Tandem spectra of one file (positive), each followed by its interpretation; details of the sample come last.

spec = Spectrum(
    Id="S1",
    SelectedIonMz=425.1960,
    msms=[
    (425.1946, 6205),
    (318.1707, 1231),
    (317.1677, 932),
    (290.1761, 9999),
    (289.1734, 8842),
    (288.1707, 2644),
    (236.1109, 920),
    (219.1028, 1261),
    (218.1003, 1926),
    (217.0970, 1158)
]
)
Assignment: Unknown. Retention time: 4.6 min.

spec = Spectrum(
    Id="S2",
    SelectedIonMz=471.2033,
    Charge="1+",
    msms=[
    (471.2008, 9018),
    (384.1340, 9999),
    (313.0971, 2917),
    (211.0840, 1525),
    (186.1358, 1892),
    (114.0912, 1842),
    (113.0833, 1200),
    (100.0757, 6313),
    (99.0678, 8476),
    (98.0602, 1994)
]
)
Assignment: Level 3: C27H26N4O4 | [M+H]+ | CC(Oc1ccc2c(c1)c1ccnc3c4ccccc4c(=O)n2c13)C(=O)NCCN1CCOCC1 or isomer. Class: Alkaloids and derivatives / Indolonaphthyridine alkaloids. Retention time: 4.7 min.
Annotated peaks: 98.0602 C5H8NO+ | 100.0757 C5H10NO+ | 114.0912 C6H12NO+ | 313.0971 C20H13N2O2+ (loss of C7H14N2O2) | 384.1340 C23H18N3O3+ (loss of C4H9NO) | 471.2008 C27H27N4O4+ precursor

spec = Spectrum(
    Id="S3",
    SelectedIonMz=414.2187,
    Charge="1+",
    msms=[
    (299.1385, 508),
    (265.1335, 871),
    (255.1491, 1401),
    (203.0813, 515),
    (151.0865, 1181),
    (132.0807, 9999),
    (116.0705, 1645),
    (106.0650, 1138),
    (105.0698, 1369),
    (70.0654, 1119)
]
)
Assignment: [M+H]+ of C26H27N3O2; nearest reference CC(NC(=O)C(NC(=O)C1Cc2ccccc2CN1)c1ccccc1)c1ccccc1, or a close isomer. (Organic acids and derivatives > Carboxylic acids and derivatives). Retention time: 4.7 min.
Annotated peaks: 105.0698 C8H9+ | 106.0650 C7H8N+ | 132.0807 C9H10N+ | 151.0865 C8H11N2O+ | 255.1491 C16H19N2O+ (loss of C10H9NO) | 265.1335 C17H17N2O+ (loss of C9H11NO)

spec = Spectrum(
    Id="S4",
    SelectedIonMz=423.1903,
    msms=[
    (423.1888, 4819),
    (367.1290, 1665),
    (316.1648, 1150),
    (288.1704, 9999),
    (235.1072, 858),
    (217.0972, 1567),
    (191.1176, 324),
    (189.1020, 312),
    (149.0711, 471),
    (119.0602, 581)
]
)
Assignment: Not annotated. Retention time: 4.8 min.

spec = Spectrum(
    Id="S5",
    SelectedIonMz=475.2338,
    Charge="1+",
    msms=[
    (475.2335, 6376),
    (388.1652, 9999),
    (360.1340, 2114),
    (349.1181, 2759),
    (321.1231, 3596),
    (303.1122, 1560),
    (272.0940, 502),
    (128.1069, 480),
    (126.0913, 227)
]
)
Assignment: [M+H]+ of C27H30N4O4; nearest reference COc1ccc(-c2nc(C(=O)NCCCN3CCOCC3)cc3c2[nH]c2ccccc23)cc1OC, or a close isomer. The isomer COc1ccc(OC)c(-c2nc(C(=O)NCCCN3CCOCC3)cc3c2[nH]c2ccccc23)c1 fits about as well. (Alkaloids and derivatives / Harmala alkaloids). Retention time: 4.8 min.
Annotated peaks: 126.0913 C7H12NO+ | 128.1069 C7H14NO+ | 303.1122 C19H15N2O2+ (loss of C8H16N2O2) | 321.1231 C19H17N2O3+ (loss of C8H14N2O) | 349.1181 C20H17N2O4+ (loss of C7H14N2) | 360.1340 C21H18N3O3+ (loss of C6H13NO) | 388.1652 C23H22N3O3+ (loss of C4H9NO) | 475.2335 C27H31N4O4+ precursor

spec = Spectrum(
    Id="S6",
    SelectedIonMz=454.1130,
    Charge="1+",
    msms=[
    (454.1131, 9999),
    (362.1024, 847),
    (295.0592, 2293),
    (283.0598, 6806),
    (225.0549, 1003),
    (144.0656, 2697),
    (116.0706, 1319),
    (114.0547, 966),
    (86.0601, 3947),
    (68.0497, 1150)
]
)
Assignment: Composition C23H20NO9+; not identified further. (p = 1.00). Retention time: 4.8 min.
Annotated peaks: 68.0497 C4H6N+ | 86.0601 C4H8NO+ | 114.0547 C5H8NO2+ | 116.0706 C5H10NO2+ | 144.0656 C6H10NO3+ | 225.0549 C14H9O3+ | 283.0598 C16H11O5+ (loss of C7H9NO4) | 295.0592 C17H11O5+ (loss of C6H9NO4) | 362.1024 C21H16NO5+ (loss of C2H4O4) | 454.1131 C23H20NO9+ precursor

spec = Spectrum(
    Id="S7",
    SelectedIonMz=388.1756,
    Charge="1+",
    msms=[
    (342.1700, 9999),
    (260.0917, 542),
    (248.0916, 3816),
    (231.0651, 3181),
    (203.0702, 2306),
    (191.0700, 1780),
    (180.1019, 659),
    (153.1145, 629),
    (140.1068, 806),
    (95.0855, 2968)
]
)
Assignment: Cc1cc(=O)oc2c(C)c(OCC(=O)NCC3CCC(C(=O)O)CC3)ccc12 or a close isomer (C21H25NO6, [M+H]+). Likely class: Coumarins and derivatives. (p = 0.92). Retention time: 4.8 min.
Annotated peaks: 95.0855 C7H11+ | 140.1068 C8H14NO+ | 180.1019 C10H14NO2+ | 191.0700 C11H11O3+ (loss of C10H15NO3) | 203.0702 C12H11O3+ (loss of C9H15NO3) | 231.0651 C13H11O4+ (loss of C8H15NO2) | 248.0916 C13H14NO4+ (loss of C8H12O2) | 260.0917 C14H14NO4+ (loss of C7H12O2) | 342.1700 C20H24NO4+ (loss of CH2O2)
Ranked candidates for C21H25NO6 [M+H]+: Cc1cc(=O)oc2c(C)c(OCC(=O)NCC3CCC(C(=O)O)CC3)ccc12 (0.21) | Cc1cc(OCC(=O)NCC2CCC(C(=O)O)CC2)c2c(C)cc(=O)oc2c1 (0.06) | Cc1c(C)c2ccc(OCC(=O)NCC3CCC(C(=O)O)CC3)cc2oc1=O (0.04) | CCc1cc(=O)oc2cc(OCC(=O)NCC3CCC(C(=O)O)CC3)ccc12 (0.03) | something else (0.66)

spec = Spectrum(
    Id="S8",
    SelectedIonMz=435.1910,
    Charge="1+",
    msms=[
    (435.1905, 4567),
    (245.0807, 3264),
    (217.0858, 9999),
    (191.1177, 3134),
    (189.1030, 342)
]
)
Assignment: Composition C25H27N2O5+; not identified further. Likely class: Lupin alkaloids. (p = 1.00). Retention time: 4.9 min.
Annotated peaks: 191.1177 C11H15N2O+ | 217.0858 C13H13O3+ | 245.0807 C14H13O4+ (loss of C11H14N2O) | 435.1905 C25H27N2O5+ precursor

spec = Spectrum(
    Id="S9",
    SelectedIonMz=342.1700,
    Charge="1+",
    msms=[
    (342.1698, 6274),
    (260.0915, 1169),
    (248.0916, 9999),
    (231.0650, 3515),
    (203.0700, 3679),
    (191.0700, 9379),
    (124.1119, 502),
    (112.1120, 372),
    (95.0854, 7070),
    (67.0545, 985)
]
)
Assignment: Composition C20H24NO4+; not identified further. Likely class: Coumarins and derivatives. (p = 0.98) May be an in-source fragment of S7. Retention time: 4.9 min.
Annotated peaks: 67.0545 C5H7+ | 95.0854 C7H11+ | 124.1119 C8H14N+ | 191.0700 C11H11O3+ (loss of C9H13NO) | 203.0700 C12H11O3+ (loss of C8H13NO) | 231.0650 C13H11O4+ (loss of C7H13N) | 248.0916 C13H14NO4+ (loss of C7H10) | 260.0915 C14H14NO4+ (loss of C6H10) | 342.1698 C20H24NO4+ precursor

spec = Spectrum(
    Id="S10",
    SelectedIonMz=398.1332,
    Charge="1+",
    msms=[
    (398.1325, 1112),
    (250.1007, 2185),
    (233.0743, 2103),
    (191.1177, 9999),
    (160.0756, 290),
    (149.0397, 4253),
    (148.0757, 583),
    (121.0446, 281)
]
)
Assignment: Level 3: C21H20FN3O2S | [M+H]+ | O=C(C=Cc1ccc(F)cc1)NC(=S)N1CC2CC(C1)c1cccc(=O)n1C2 or isomer. Retention time: 4.9 min.
Annotated peaks: 121.0446 C8H6F+ | 148.0757 C9H10NO+ | 149.0397 C9H6FO+ | 160.0756 C10H10NO+ | 191.1177 C11H15N2O+ | 250.1007 C12H16N3OS+ (loss of C9H5FO) | 398.1325 C21H21FN3O2S+ precursor

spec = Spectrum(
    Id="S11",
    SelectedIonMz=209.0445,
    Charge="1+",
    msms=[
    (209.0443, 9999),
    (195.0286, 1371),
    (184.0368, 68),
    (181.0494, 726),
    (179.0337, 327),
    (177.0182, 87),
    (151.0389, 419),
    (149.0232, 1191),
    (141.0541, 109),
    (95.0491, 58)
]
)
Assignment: Composition C10H9O5+; not identified further. (p = 1.00). Retention time: 4.9 min.
Annotated peaks: 95.0491 C6H7O+ (loss of C4H2O4) | 149.0232 C8H5O3+ (loss of C2H4O2) | 151.0389 C8H7O3+ (loss of C2H2O2) | 177.0182 C9H5O4+ (loss of CH4O) | 179.0337 C9H7O4+ (loss of CH2O) | 181.0494 C9H9O4+ (loss of CO) | 195.0286 C9H7O5+ (loss of CH2) | 209.0443 C10H9O5+ precursor

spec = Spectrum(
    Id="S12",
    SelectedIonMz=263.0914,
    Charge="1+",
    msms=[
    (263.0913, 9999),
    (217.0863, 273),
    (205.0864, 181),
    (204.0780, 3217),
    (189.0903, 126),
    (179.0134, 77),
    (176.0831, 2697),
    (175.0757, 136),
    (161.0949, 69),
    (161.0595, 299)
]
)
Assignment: C14H15O5+; most likely C14H14O5 as [M+H]+. No structure assigned. Likely class: Coumarins and derivatives. (p = 1.00). Retention time: 4.9 min.
Annotated peaks: 161.0595 C10H9O2+ (loss of C4H6O3) | 175.0757 C11H11O2+ (loss of C3H4O3) | 176.0831 C11H12O2+• | 204.0780 C12H12O3+• | 205.0864 C12H13O3+ (loss of C2H2O2) | 217.0863 C13H13O3+ (loss of CH2O2) | 263.0913 C14H15O5+ precursor
Ranked candidates for C14H14O5 [M+H]+: Cc1c(C)c2ccc(OCC(=O)O)c(C)c2oc1=O (0.14) | 2-(3,4,7-trimethyl-2-oxochromen-5-yl)oxyacetic acid, Cc1cc(OCC(=O)O)c2c(C)c(C)c(=O)oc2c1 (0.08) | something else (0.78)

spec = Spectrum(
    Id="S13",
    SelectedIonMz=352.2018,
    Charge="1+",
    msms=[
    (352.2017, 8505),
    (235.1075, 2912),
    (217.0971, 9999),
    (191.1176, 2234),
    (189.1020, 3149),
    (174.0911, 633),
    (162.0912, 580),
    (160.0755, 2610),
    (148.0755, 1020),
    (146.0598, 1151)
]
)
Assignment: [M+H]+ of C21H25N3O2; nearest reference CC(C)c1ccc(NC(=O)N2CC3CC(C2)c2cccc(=O)n2C3)cc1, or a close isomer. Compound class: Lupin alkaloids. Retention time: 4.9 min.
Annotated peaks: 146.0598 C9H8NO+ | 148.0755 C9H10NO+ | 160.0755 C10H10NO+ (loss of C11H16N2O) | 162.0912 C10H12NO+ (loss of C11H14N2O) | 174.0911 C11H12NO+ (loss of C10H14N2O) | 189.1020 C11H13N2O+ (loss of C10H13NO) | 191.1176 C11H15N2O+ (loss of C10H11NO) | 217.0971 C12H13N2O2+ (loss of C9H13N) | 352.2017 C21H26N3O2+ precursor

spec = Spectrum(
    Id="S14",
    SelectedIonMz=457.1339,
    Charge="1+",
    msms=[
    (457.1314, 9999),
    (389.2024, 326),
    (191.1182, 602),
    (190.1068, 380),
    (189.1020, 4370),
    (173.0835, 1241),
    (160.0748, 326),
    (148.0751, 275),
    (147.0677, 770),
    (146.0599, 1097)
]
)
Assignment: No annotation. Retention time: 5.0 min.

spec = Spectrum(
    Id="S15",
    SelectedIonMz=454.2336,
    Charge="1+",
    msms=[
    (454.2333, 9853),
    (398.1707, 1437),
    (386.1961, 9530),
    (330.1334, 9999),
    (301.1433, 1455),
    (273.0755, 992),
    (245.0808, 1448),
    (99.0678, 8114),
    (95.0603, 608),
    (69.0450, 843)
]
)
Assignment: [M+H]+ of C25H31N3O5. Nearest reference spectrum 3-{3-[2-({8,8-dimethyl-2-oxo-4-propyl-9H,10H-pyrano[2,3-h]chromen-5-yl}oxy)acetamido]propyl}imidazol-1-ium, CCCc1cc(=O)oc2c3c(cc(OCC(=O)NCCCn4ccnc4)c12)OC(C)(C)CC3; the fit is partial, so an isomer is as likely. Retention time: 5.0 min.
Annotated peaks: 95.0603 C5H7N2+ | 245.0808 C14H13O4+ | 273.0755 C15H13O5+ (loss of C10H19N3) | 301.1433 C18H21O4+ (loss of C7H11N3O) | 330.1334 C18H20NO5+ (loss of C7H12N2) | 386.1961 C22H28NO5+ (loss of C3H4N2) | 398.1707 C21H24N3O5+ (loss of C4H8) | 454.2333 C25H32N3O5+ precursor

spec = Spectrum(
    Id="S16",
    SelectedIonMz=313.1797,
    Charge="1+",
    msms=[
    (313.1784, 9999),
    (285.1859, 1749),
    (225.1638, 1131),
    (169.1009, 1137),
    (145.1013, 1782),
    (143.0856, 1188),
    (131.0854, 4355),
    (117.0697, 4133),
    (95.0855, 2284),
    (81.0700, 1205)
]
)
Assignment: Composition C20H25O3+; not identified further. (p = 0.98). Retention time: 5.0 min.
Annotated peaks: 81.0700 C6H9+ | 95.0855 C7H11+ | 117.0697 C9H9+ (loss of C11H16O3) | 131.0854 C10H11+ (loss of C10H14O3) | 143.0856 C11H11+ (loss of C9H14O3) | 145.1013 C11H13+ (loss of C9H12O3) | 169.1009 C13H13+ (loss of C7H12O3) | 225.1638 C17H21+ (loss of C3H4O3) | 313.1784 C20H25O3+ precursor

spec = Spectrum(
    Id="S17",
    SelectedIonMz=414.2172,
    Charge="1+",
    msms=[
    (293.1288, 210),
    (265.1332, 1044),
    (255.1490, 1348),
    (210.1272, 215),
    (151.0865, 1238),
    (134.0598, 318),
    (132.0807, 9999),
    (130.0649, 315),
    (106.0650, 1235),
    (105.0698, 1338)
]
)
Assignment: [M+H]+ of C26H27N3O2; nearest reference CC(NC(=O)C(NC(=O)C1Cc2ccccc2CN1)c1ccccc1)c1ccccc1, or a close isomer. Retention time: 5.1 min.
Annotated peaks: 105.0698 C8H9+ | 106.0650 C7H8N+ | 130.0649 C9H8N+ | 132.0807 C9H10N+ | 134.0598 C8H8NO+ | 151.0865 C8H11N2O+ | 210.1272 C15H16N+ | 255.1490 C16H19N2O+ (loss of C10H9NO) | 265.1332 C17H17N2O+ (loss of C9H11NO)

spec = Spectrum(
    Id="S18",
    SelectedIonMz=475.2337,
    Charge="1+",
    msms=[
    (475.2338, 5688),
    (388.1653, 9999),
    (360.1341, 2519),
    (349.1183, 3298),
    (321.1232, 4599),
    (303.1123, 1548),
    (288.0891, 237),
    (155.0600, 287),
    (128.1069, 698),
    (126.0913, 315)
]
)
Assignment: C27H31N4O4+; most likely C27H30N4O4 as [M+H]+. No structure assigned. Likely class: Harmala alkaloids. (p = 1.00). Retention time: 5.1 min.
Annotated peaks: 128.1069 C7H14NO+ | 303.1123 C19H15N2O2+ (loss of C8H16N2O2) | 321.1232 C19H17N2O3+ (loss of C8H14N2O) | 349.1183 C20H17N2O4+ (loss of C7H14N2) | 360.1341 C21H18N3O3+ (loss of C6H13NO) | 388.1653 C23H22N3O3+ (loss of C4H9NO) | 475.2338 C27H31N4O4+ precursor
Ranked candidates for C27H30N4O4 [M+H]+: COc1ccc(OC)c(-c2nc(C(=O)NCCCN3CCOCC3)cc3c2[nH]c2ccccc23)c1 (0.30) | COc1ccc(-c2[nH]c(C(=O)NCCCN3CCOCC3)cc3c4ccccc4nc2-3)cc1OC (0.27) | COc1cccc(-c2nc(C(=O)NCCCN3CCOCC3)cc3c2[nH]c2ccccc23)c1OC (0.04) | something else (0.39)

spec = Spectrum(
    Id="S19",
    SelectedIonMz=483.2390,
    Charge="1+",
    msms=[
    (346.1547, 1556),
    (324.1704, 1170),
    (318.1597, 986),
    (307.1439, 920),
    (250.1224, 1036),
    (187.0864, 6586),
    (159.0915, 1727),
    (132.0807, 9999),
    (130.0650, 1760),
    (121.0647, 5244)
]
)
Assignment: Tentative composition C29H31N4O3+. Another ion of the same compound would help confirm this. (p = 0.80). Retention time: 5.1 min.
Annotated peaks: 121.0647 C8H9O+ | 130.0650 C9H8N+ | 132.0807 C9H10N+ | 159.0915 C10H11N2+ | 187.0864 C11H11N2O+ | 250.1224 C17H16NO+ | 307.1439 C19H19N2O2+ (loss of C10H12N2O) | 318.1597 C20H20N3O+ (loss of C9H11NO2) | 324.1704 C19H22N3O2+ (loss of C10H9NO) | 346.1547 C21H20N3O2+ (loss of C8H11NO)

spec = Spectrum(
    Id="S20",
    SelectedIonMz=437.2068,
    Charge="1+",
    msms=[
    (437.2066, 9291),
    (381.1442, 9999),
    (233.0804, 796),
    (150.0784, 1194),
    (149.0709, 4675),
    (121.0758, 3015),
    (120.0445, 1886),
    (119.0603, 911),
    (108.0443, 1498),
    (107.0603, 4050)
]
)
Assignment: Level 3: C25H28N2O5 | [M+H]+ | C(NC(=O)COc1cc2c(c3oc(=O)cc(CCC)c13)CCC(C)(C)O2)c1ccncc1 or isomer. Compound class: Phenylpropanoids and polyketides / Coumarins and derivatives. Retention time: 5.2 min.
Annotated peaks: 107.0603 C6H7N2+ | 108.0443 C6H6NO+ | 119.0603 C7H7N2+ | 120.0445 C7H6NO+ | 121.0758 C7H9N2+ | 149.0709 C8H9N2O+ | 150.0784 C8H10N2O+• | 233.0804 C13H13O4+ | 381.1442 C21H21N2O5+ (loss of C4H8) | 437.2066 C25H29N2O5+ precursor

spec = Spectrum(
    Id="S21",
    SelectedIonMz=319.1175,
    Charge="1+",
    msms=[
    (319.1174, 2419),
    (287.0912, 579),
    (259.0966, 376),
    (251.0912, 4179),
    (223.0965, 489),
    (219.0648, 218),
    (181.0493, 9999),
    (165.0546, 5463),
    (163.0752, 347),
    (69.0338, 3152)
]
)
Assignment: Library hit: Dechlorogriseofulvin; C17H18O6; [M+H]+; COC1=CC(=O)CC(C)C12Oc1cc(OC)cc(OC)c1C2=O. Retention time: 5.2 min.
Annotated peaks: 69.0338 C4H5O+ | 165.0546 C9H9O3+ (loss of C8H10O3) | 181.0493 C9H9O4+ (loss of C8H10O2) | 219.0648 C12H11O4+ (loss of C5H8O2) | 223.0965 C12H15O4+ (loss of C5H4O2) | 251.0912 C13H15O5+ (loss of C4H4O) | 259.0966 C15H15O4+ (loss of C2H4O2) | 287.0912 C16H15O5+ (loss of CH4O) | 319.1174 C17H19O6+ precursor

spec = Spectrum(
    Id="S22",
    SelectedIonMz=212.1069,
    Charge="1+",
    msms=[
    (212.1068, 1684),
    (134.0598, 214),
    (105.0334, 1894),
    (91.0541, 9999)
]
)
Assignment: Composition C14H14NO+; not identified further. Likely class: Benzene and substituted derivatives. (p = 1.00). Retention time: 5.2 min.
Annotated peaks: 91.0541 C7H7+ (loss of C7H7NO) | 105.0334 C7H5O+ (loss of C7H9N) | 212.1068 C14H14NO+ precursor

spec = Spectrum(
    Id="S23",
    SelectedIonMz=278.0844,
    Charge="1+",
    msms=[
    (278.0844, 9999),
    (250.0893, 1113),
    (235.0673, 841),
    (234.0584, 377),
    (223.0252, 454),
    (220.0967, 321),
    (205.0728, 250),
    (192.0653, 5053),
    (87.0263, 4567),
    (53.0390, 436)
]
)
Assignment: C14H16NO3S+; most likely C14H15NO3S as [M+H]+. No structure assigned. (p = 0.85). Retention time: 5.3 min.
Annotated peaks: 53.0390 C4H5+ | 87.0263 C4H7S+ (loss of C10H9NO3) | 192.0653 C10H10NO3+ (loss of C4H6S) | 220.0967 C12H14NO3+ (loss of C2H2S) | 234.0584 C12H12NO2S+ (loss of C2H4O) | 250.0893 C13H16NO2S+ (loss of CO) | 278.0844 C14H16NO3S+ precursor
Ranked candidates for C14H15NO3S [M+H]+: COc1ccc2c(c1OC)C(=O)N1C(C)=C(C)SC21 (in silico) (0.21) | something else (0.79)

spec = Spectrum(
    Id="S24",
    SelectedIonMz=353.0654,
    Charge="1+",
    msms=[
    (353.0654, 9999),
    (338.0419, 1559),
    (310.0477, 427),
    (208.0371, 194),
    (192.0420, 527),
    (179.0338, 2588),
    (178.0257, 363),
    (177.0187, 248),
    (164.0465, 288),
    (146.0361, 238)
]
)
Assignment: Daphnoretin, C19H12O7, [M+H]+, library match (level 2). SMILES COc1cc2cc(Oc3ccc4ccc(=O)oc4c3)c(=O)oc2cc1O. Retention time: 5.3 min.
Annotated peaks: 164.0465 C9H8O3+• | 177.0187 C9H5O4+ (loss of C10H8O3) | 178.0257 C9H6O4+• | 179.0338 C9H7O4+ (loss of C10H6O3) | 192.0420 C10H8O4+• | 310.0477 C17H10O6+• | 338.0419 C18H10O7+• | 353.0654 C19H13O7+ precursor

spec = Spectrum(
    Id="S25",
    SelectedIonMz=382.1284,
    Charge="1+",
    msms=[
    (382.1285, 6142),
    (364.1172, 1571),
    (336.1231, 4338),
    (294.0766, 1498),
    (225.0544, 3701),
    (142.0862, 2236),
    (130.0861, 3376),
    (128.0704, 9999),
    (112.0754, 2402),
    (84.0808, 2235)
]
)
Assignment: Composition C21H20NO6+; not identified further. Likely class: Coumarins and derivatives. (p = 1.00). Retention time: 5.4 min.
Annotated peaks: 84.0808 C5H10N+ | 112.0754 C6H10NO+ | 128.0704 C6H10NO2+ | 130.0861 C6H12NO2+ | 142.0862 C7H12NO2+ | 225.0544 C14H9O3+ (loss of C7H11NO3) | 294.0766 C17H12NO4+ (loss of C4H8O2) | 336.1231 C20H18NO4+ (loss of CH2O2) | 364.1172 C21H18NO5+ (loss of H2O) | 382.1285 C21H20NO6+ precursor

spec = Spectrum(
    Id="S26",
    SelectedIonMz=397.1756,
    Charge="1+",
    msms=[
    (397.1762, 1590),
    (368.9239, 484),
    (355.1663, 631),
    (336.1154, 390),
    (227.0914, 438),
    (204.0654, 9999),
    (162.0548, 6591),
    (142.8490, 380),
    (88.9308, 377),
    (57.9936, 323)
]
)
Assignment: C22H25N2O5+; most likely C22H24N2O5 as [M+H]+. No structure assigned. Likely class: Benzoxazines. (p = 0.91). Retention time: 5.4 min.
Annotated peaks: 162.0548 C9H8NO2+ | 204.0654 C11H10NO3+ (loss of C11H15NO2) | 227.0914 C11H15O5+ (loss of C11H10N2) | 397.1762 C22H25N2O5+ precursor

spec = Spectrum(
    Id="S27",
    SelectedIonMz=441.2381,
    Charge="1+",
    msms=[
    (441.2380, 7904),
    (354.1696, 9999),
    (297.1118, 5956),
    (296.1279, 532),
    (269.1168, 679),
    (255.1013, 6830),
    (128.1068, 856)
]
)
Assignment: Level 3: C25H32N2O5 | [M+H]+ | Cc1oc2c(C)c3oc(=O)c(CCC(=O)NCCCN4CCOCC4)c(C)c3cc2c1C or isomer. Belongs to Phenylpropanoids and polyketides > Coumarins and derivatives. Retention time: 5.4 min.
Annotated peaks: 128.1068 C7H14NO+ | 255.1013 C16H15O3+ (loss of C9H18N2O2) | 269.1168 C17H17O3+ (loss of C8H16N2O2) | 296.1279 C18H18NO3+ (loss of C7H15NO2) | 297.1118 C18H17O4+ (loss of C7H16N2O) | 354.1696 C21H24NO4+ (loss of C4H9NO) | 441.2380 C25H33N2O5+ precursor

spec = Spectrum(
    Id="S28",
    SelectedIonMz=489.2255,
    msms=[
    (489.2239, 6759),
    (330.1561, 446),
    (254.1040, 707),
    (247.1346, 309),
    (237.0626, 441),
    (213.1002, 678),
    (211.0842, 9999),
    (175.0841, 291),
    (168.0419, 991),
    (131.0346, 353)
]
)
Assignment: No confident match or formula. Retention time: 5.5 min.

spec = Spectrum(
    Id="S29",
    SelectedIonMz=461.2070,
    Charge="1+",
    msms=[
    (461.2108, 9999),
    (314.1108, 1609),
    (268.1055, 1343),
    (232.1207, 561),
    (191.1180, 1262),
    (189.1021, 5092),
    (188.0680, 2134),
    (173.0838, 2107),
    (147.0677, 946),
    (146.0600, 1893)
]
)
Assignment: C27H28N2O5, [M+H]+: Cc1c(OCC(=O)N2CC3CC(C2)c2cccc(=O)n2C3)ccc2c3c(c(=O)oc12)CCCC3 or an isomer (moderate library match). Class: Alkaloids and derivatives / Lupin alkaloids. Retention time: 5.5 min.
Annotated peaks: 146.0600 C9H8NO+ | 147.0677 C9H9NO+• | 173.0838 C11H11NO+• | 189.1021 C11H13N2O+ | 191.1180 C11H15N2O+ | 232.1207 C13H16N2O2+• | 461.2108 C27H29N2O5+ precursor

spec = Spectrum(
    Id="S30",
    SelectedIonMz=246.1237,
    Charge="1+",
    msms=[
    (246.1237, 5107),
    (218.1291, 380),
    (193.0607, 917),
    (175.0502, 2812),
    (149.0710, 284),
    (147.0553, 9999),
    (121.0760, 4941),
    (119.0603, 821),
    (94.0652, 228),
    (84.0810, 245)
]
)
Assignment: Composition C13H16N3O2+; not identified further. Likely class: Carboxylic acids and derivatives. (p = 0.99). Retention time: 5.5 min.
Annotated peaks: 119.0603 C7H7N2+ (loss of C6H9NO2) | 121.0760 C7H9N2+ (loss of C6H7NO2) | 147.0553 C8H7N2O+ (loss of C5H9NO) | 175.0502 C9H7N2O2+ (loss of C4H9N) | 246.1237 C13H16N3O2+ precursor

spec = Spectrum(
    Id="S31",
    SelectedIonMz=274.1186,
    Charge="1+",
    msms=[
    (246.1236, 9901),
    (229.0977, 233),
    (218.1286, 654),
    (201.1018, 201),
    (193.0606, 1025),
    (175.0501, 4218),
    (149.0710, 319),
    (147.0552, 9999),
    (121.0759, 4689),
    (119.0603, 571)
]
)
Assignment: Tentative composition C14H16N3O3+. (p = 0.64). Retention time: 5.5 min.
Annotated peaks: 119.0603 C7H7N2+ (loss of C7H9NO3) | 121.0759 C7H9N2+ (loss of C7H7NO3) | 147.0552 C8H7N2O+ (loss of C6H9NO2) | 175.0501 C9H7N2O2+ (loss of C5H9NO) | 193.0606 C9H9N2O3+ (loss of C5H7N) | 218.1286 C12H16N3O+ (loss of C2O2) | 246.1236 C13H16N3O2+ (loss of CO)
Ranked candidates for C14H17N3O4 [M+H-H2O]+: CC(C)C(NC(=O)N1CC(=O)Nc2ccccc21)C(=O)O (0.28) | CCCC(NC(=O)N1CC(=O)Nc2ccccc21)C(=O)O (0.03) | something else (0.69)

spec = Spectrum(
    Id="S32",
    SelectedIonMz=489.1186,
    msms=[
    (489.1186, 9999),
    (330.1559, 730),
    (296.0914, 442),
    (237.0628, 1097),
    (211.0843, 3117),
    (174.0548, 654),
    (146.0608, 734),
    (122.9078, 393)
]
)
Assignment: Unassigned. Retention time: 5.5 min.

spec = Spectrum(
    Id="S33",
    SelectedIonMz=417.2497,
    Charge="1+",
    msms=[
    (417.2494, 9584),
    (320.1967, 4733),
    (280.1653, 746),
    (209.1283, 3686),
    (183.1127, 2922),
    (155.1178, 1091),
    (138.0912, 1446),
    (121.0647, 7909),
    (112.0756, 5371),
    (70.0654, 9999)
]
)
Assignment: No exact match. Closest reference: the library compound, COc1ccccc1CNC(=O)C(C)NC(=O)C1CCN(C(=O)C(N)CC(C)C)CC1 ([M+H]+ 433.2809), shifted by -16.0313 (-CH4). Likely C22H32N4O4, observed as [M+H]+. Treat the relationship as a lead only. Retention time: 5.5 min.
Annotated peaks: 112.0756 C6H10NO+ | 121.0647 C8H9O+ | 138.0912 C8H12NO+ | 155.1178 C8H15N2O+ | 183.1127 C9H15N2O2+ | 209.1283 C11H17N2O2+ | 280.1653 C14H22N3O3+ (loss of C8H11NO) | 320.1967 C17H26N3O3+ (loss of C5H7NO) | 417.2494 C22H33N4O4+ precursor

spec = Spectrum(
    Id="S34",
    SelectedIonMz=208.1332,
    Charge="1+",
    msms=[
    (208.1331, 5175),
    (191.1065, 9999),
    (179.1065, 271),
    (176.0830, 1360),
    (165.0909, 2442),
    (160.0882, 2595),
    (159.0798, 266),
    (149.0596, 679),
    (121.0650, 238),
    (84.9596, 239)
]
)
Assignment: Composition C12H18NO2+; not identified further. (p = 1.00). Retention time: 5.6 min.
Annotated peaks: 149.0596 C9H9O2+ (loss of C3H9N) | 160.0882 C11H12O+• | 165.0909 C10H13O2+ (loss of C2H5N) | 176.0830 C11H12O2+• | 191.1065 C12H15O2+ (loss of NH3) | 208.1331 C12H18NO2+ precursor

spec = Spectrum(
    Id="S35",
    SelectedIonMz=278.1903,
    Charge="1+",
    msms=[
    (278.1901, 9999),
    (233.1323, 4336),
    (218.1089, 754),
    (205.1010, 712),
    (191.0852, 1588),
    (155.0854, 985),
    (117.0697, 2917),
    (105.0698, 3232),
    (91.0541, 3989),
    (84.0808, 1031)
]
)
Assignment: C20H23N, seen as [M+H]+. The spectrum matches Amitriptyline, CN(C)CCC=C1c2ccccc2CCc2ccccc21 (MSI level 2). Retention time: 5.6 min.
Annotated peaks: 84.0808 C5H10N+ (loss of C15H14) | 91.0541 C7H7+ benzyl/tropylium | 105.0698 C8H9+ (loss of C12H15N) | 117.0697 C9H9+ (loss of C11H15N) | 155.0854 C12H11+ (loss of C8H13N) | 191.0852 C15H11+ (loss of C5H13N) | 205.1010 C16H13+ (piece *C=C1c2ccccc2CCc2ccccc21) | 218.1089 C17H14+• | 233.1323 C18H17+ (loss of C2H7N) | 278.1901 C20H24N+ precursor

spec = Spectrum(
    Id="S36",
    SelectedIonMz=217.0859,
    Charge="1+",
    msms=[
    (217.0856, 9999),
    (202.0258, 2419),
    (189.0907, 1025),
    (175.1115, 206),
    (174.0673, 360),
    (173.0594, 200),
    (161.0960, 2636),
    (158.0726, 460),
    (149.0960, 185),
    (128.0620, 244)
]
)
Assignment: Composition C13H13O3+; not identified further. (p = 0.98). Retention time: 5.6 min.
Annotated peaks: 158.0726 C11H10O+• | 161.0960 C11H13O+ (loss of C2O2) | 173.0594 C11H9O2+ (loss of C2H4O) | 174.0673 C11H10O2+• | 189.0907 C12H13O2+ (loss of CO) | 217.0856 C13H13O3+ precursor

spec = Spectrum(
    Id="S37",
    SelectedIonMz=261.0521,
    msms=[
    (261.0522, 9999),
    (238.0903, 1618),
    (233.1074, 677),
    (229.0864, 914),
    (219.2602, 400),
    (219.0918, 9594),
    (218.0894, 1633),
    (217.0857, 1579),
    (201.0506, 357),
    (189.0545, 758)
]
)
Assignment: Unknown. Retention time: 5.6 min.

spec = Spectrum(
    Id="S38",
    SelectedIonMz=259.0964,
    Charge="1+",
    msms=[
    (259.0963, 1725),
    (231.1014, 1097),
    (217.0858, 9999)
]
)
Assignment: Composition C15H15O4+; not identified further. Possibly formed in the source. (p = 0.99). Retention time: 5.6 min.
Annotated peaks: 217.0858 C13H13O3+ (loss of C2H2O) | 231.1014 C14H15O3+ (loss of CO) | 259.0963 C15H15O4+ precursor

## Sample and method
MS platform: Q Exactive
Preparation in this study: Natural product library mixture, with and without UV exposure, analysed by LC-MS on a Q Exactive.
Study design: A mixture of natural products from an NIH library was exposed to UV light and compared with the unexposed mixture. Acetonitrile solvent blanks were run alongside. The aim is to track photochemical transformation of the compounds.
Treatment: no UV (control)
Material: natural products mixture
Dataset: NIH Natural products mixture exposed to UV light
Repository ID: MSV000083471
